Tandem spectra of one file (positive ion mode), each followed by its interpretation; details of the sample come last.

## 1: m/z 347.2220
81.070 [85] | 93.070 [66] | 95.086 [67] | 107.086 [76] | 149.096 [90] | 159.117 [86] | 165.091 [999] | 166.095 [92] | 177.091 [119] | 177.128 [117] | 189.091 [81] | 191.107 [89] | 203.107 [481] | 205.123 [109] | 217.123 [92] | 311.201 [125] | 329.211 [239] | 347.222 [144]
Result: Fragment formulas: 329.211 C21H29O3+, 311.201 C21H27O2+, 203.107 C13H15O2+, 165.091 C10H13O2+. Composition C21H31O4+; not identified further. Estimated probability 1.00. Observed at 4.8 min.

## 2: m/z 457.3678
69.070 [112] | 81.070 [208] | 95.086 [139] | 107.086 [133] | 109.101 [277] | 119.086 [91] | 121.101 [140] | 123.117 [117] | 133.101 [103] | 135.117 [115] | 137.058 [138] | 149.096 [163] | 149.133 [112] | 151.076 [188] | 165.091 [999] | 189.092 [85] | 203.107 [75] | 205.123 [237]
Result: Fragment formulas: 165.091 C10H13O2+, 109.101 C8H13+. Composition C30H49O3+; not identified further. Class: Prenol lipids. Estimated probability 0.99. Observed at 4.8 min.

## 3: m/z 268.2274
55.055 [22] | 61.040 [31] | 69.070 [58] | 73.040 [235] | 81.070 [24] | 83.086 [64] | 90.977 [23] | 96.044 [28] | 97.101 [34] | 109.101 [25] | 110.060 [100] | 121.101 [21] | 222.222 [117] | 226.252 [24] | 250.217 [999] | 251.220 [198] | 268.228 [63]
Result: Main product ions: 250.217 C16H28NO+, 222.222 C15H28N+, 110.060 C6H8NO+. Composition C16H30NO2+; not identified further. Estimated probability 1.00. Observed at 5.1 min.

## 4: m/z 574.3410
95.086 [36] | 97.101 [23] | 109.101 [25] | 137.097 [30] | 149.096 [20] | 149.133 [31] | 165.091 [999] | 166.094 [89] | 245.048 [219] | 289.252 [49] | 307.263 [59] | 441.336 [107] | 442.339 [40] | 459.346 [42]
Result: Fragment formulas: 307.263 C20H35O2+, 289.252 C20H33O+, 245.048 C10H13O5S+, 165.091 C10H13O2+. Ion C29H52NO8S+, likely [M+NH4]+ of C29H48O8S; structure open. Class: Prenol lipids. Estimated probability 0.96. Observed at 5.2 min.
Candidates for C29H48O8S [M+NH4]+, with the chance of each: Cc1c(C)c2c(c(C)c1OS(=O)(=O)O)CCC(C)(CCCC(C)CCCC(C)(O)CCCC(C)C(=O)O)O2 (in silico) (0.16); none of these (0.84)

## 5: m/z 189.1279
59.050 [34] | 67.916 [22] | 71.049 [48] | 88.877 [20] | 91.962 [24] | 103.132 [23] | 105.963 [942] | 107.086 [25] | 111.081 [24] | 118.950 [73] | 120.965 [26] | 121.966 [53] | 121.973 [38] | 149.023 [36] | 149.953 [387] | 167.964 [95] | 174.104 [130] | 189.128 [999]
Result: No annotation. Observed at 5.3 min.

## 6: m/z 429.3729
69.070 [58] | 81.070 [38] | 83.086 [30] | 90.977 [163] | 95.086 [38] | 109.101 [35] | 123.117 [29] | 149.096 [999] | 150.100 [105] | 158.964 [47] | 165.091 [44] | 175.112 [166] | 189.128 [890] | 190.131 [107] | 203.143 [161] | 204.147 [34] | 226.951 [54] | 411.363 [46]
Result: Fragment formulas: 411.363 C29H47O+, 203.143 C14H19O+, 189.128 C13H17O+, 175.112 C12H15O+, 149.096 C10H13O+, 69.070 C5H9+. Composition C29H49O2+; not identified further. Class: Prenol lipids. Estimated probability 1.00. Observed at 5.3 min.

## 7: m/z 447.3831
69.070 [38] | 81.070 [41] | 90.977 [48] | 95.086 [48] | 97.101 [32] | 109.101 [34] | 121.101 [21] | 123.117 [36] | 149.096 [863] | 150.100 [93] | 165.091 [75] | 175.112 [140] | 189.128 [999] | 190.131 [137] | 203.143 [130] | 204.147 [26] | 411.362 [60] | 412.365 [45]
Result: Ion C29H51O3+, likely [M+H]+ of C29H50O3; structure open. Class: Prenol lipids. Estimated probability 0.96. Observed at 5.3 min.
Candidates for C29H50O3 [M+H]+, with the chance of each: 13-hydroxy-alpha-tocopherol, Cc1c(C)c2c(c(C)c1O)CCC(C)(CCCC(C)CCCC(C)CCCC(C)CO)O2 (0.07); Cc1c(C)c2c(c(C)c1O)CCC(C)(CCCC(C)CCCC(C)CCCC(C)(C)O)O2 (0.05); Tocopherylquinone, CC1=C(C)C(=O)C(CCC(C)(O)CCCC(C)CCCC(C)CCCC(C)C)=C(C)C1=O (0.03); none of these (0.85)

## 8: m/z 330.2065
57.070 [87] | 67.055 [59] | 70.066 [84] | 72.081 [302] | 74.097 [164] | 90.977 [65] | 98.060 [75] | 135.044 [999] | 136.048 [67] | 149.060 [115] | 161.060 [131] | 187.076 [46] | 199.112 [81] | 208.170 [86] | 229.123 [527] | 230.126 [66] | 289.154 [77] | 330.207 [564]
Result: Assigned ions: 229.123 C15H17O2+, 135.044 C8H7O2+, 72.081 C4H10N+. Composition C20H28NO3+; not identified further. Class: Benzodioxoles. Estimated probability 1.00. Observed at 5.3 min.

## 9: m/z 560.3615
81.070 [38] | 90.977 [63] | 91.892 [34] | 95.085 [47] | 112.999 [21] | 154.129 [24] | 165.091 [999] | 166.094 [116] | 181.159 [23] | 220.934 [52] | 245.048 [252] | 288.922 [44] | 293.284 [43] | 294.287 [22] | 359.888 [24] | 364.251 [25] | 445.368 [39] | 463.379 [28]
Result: Fragment formulas: 245.048 C10H13O5S+, 165.091 C10H13O2+. Ion C29H54NO7S+, likely [M+NH4]+ of C29H50O7S; structure open. Class: Prenol lipids. Estimated probability 0.95. Observed at 5.4 min.

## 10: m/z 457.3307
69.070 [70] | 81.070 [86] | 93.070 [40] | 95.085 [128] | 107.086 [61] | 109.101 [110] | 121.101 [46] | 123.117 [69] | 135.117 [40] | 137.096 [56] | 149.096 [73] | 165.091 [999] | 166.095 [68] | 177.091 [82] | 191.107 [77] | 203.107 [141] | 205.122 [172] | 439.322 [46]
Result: Peaks explained: 205.122 C13H17O2+, 203.107 C13H15O2+, 165.091 C10H13O2+, 95.085 C7H11+. Composition C29H45O4+; not identified further. Class: Prenol lipids. Estimated probability 1.00. Observed at 5.4 min.

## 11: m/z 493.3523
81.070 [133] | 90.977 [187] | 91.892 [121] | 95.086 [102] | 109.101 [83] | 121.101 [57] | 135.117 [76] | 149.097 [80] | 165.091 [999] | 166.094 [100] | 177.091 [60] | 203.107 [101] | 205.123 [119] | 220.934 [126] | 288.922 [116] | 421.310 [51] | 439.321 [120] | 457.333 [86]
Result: Fragment formulas: 439.321 C29H43O3+, 165.091 C10H13O2+, 81.070 C6H9+. Ion C29H49O6+, likely [M+H]+ of C29H48O6; structure open. Estimated probability 0.94. Observed at 5.4 min.

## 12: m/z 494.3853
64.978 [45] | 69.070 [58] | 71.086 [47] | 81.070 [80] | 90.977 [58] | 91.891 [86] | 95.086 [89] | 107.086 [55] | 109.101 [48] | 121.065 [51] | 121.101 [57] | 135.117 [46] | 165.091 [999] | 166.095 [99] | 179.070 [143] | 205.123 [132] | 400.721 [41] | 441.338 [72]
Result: Peaks explained: 205.123 C13H17O2+, 179.070 C10H11O3+, 165.091 C10H13O2+, 95.086 C7H11+. Ion C29H52NO5+, likely [M+NH4]+ of C29H48O5; structure open. Class: Prenol lipids. Estimated probability 0.94. Observed at 5.7 min.
Candidates for C29H48O5 [M+NH4]+, with the chance of each: Cc1c(C)c2c(c(C)c1O)CCC(C)(CCCC(C)CCCC(C)(O)CCCC(C)C(=O)O)O2 (in silico) (0.16); none of these (0.84)

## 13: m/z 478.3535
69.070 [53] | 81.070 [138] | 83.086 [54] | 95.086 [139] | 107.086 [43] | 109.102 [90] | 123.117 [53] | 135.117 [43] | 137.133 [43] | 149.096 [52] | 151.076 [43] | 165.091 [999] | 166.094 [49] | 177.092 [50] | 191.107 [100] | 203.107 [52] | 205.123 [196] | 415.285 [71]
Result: Fragment formulas: 205.123 C13H17O2+, 165.091 C10H13O2+, 95.086 C7H11+, 81.070 C6H9+. Ion C28H48NO5+, likely [M+NH4]+ of C28H44O5; structure open. Estimated probability 0.79. Observed at 5.7 min.

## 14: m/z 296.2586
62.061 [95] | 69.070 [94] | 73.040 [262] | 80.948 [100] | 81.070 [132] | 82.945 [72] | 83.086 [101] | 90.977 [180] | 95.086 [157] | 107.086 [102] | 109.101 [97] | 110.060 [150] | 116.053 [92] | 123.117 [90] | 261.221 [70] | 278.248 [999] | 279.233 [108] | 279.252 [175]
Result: Assigned ions: 278.248 C18H32NO+, 95.086 C7H11+. Composition C18H34NO2+; not identified further. Estimated probability 0.99. Observed at 5.7 min.

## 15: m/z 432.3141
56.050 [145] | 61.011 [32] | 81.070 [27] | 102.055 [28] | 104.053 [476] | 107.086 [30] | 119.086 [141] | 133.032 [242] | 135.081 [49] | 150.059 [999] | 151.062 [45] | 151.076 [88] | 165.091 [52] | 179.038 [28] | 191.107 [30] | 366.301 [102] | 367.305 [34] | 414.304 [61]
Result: Fragment formulas: 150.059 C5H12NO2S+, 133.032 C5H9O2S+, 104.053 C4H10NS+, 56.050 C3H6N+. Ion C23H46NO4S+, likely [M+H]+ of C23H45NO4S; structure open. Class: Carboxylic acids and derivatives. Estimated probability 0.98. Observed at 5.8 min.

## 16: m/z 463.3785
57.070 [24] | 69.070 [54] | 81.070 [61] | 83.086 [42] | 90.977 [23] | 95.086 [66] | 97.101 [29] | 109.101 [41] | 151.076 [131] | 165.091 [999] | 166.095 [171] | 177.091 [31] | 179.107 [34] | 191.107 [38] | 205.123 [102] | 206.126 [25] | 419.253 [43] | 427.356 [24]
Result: Fragment formulas: 205.123 C13H17O2+, 165.091 C10H13O2+, 151.076 C9H11O2+. Ion C29H51O4+, likely [M+H]+ of C29H50O4; structure open. Class: Prenol lipids. Estimated probability 0.94. Observed at 5.9 min.
Candidates for C29H50O4 [M+H]+, with the chance of each: Cc1c(C)c2c(c(C)c1O)CCC(C)(CCCC(C)CCCC(C)(O)CCCC(C)(C)O)O2 (0.18); Cc1c(C)c2c(c(C)c1O)CCC(C)(CCCC(C)CC(O)CC(C)CCCC(C)(C)O)O2 (0.05); CC1=C(C)C(=O)C(CCC(C)(O)CCCC(C)CCCC(C)CCCC(C)CO)=C(C)C1=O (0.05); none of these (0.72)

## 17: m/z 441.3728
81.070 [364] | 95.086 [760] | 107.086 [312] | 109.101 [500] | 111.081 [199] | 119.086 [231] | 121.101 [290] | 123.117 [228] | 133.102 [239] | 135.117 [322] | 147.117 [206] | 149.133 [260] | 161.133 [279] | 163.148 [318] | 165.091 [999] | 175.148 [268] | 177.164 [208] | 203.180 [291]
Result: Assigned ions: 165.091 C10H13O2+, 109.101 C8H13+, 95.086 C7H11+, 81.070 C6H9+. Ion C30H49O2+, likely [M+H]+ of C30H48O2; structure open. Class: Prenol lipids. Estimated probability 0.81. Observed at 6.0 min.
Candidates for C30H48O2 [M+H]+, with the chance of each: allobetulone, CC1(C)CCC23CCC4(C)C(CCC5C6(C)CCC(=O)C(C)(C)C6CCC54C)C2C1OC3 (0.08); Canophyllal, CC1C(=O)CCC2C1(C)CCC1C2(C)CCC2(C)C3CC(C)(C)CCC3(C=O)CCC12C (0.06); none of these (0.86)

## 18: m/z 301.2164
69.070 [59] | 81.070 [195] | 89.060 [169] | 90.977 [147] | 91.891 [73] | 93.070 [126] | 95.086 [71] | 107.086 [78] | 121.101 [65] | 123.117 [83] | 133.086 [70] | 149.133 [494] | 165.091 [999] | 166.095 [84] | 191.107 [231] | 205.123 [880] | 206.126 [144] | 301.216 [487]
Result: Assigned ions: 205.123 C13H17O2+, 165.091 C10H13O2+, 149.133 C11H17+. Composition C20H29O2+; not identified further. Estimated probability 1.00. Observed at 6.1 min.

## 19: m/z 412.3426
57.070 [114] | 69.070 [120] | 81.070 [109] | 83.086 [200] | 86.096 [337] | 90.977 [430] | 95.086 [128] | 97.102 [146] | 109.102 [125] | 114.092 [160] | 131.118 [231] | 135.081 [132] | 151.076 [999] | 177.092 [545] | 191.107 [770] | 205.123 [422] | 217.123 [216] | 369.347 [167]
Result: Main product ions: 191.107 C12H15O2+, 177.092 C11H13O2+, 151.076 C9H11O2+. Composition C24H46NO4+; not identified further. Class: Carboxylic acids and derivatives. Estimated probability 0.99. Observed at 6.1 min.

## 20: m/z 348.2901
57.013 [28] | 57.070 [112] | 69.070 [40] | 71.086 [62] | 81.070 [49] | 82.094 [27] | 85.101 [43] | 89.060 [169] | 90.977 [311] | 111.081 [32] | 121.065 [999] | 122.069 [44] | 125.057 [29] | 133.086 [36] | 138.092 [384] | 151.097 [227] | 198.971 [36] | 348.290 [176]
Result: Peaks explained: 138.092 C8H12NO+, 121.065 C8H9O+. Composition C22H38NO2+; not identified further. Class: Phenols. Estimated probability 1.00. Observed at 6.2 min.

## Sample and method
Sample origin: Homo sapiens
Instrument: Q Exactive
Preparation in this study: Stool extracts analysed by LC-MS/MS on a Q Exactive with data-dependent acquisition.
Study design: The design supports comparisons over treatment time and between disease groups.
Material: feces
Time: week 2
Clinical group: Crohn's disease
Data set: Untargeted Metabolomics Samples UCSD
